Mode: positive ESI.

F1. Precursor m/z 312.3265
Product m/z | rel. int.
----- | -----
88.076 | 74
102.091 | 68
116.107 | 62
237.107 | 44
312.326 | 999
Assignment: Fragments: 116.107 C6H14NO+, 102.091 C5H12NO+, 88.076 C4H10NO+. Likely formula C20H41NO ([M+H]+, ion C20H42NO+). Estimated probability 0.91. Retention 580 s.

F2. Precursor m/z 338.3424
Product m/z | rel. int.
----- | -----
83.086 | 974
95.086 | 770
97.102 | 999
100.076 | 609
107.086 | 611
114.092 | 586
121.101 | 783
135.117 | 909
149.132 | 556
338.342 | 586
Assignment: Main product ions: 97.102 C7H13+, 83.086 C6H11+. Ion formula C22H44NO+; adduct and structure open. Class: Fatty Acyls. Estimated probability 1.00. Retention 583 s.

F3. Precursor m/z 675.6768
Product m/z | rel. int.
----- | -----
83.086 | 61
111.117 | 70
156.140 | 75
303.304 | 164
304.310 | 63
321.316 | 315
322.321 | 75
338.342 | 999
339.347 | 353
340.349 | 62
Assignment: Assigned ions: 338.342 C22H44NO+, 321.316 C22H41O+, 303.304 C22H39+. Ion formula C44H87N2O2+; adduct and structure open. Estimated probability 0.99. Retention 584 s.

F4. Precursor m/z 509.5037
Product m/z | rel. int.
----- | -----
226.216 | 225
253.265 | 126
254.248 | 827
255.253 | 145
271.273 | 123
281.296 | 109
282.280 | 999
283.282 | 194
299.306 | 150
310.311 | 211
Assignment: Peaks explained: 310.311 C20H40NO+, 299.306 C18H39N2O+, 282.280 C18H36NO+, 281.296 C18H37N2+, 254.248 C16H32NO+, 253.265 C16H33N2+. Likely formula C32H64N2O2 ([M+H]+, ion C32H65N2O2+). Class: Fatty Acyls. Estimated probability 0.94. Retention 669 s.
Chance of each structure for C32H64N2O2 [M+H]+: N-[2-(tetradecanoylamino)ethyl]hexadecanamide, CCCCCCCCCCCCCCCC(=O)NCCNC(=O)CCCCCCCCCCCCC, p=50%; something else, p=50%

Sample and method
Source: Homo sapiens
Acquired on: maXis
Preparation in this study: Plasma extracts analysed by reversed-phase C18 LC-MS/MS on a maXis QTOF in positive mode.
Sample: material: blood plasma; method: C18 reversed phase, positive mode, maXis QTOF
Title: ONR - Human-Plasma - QTOF
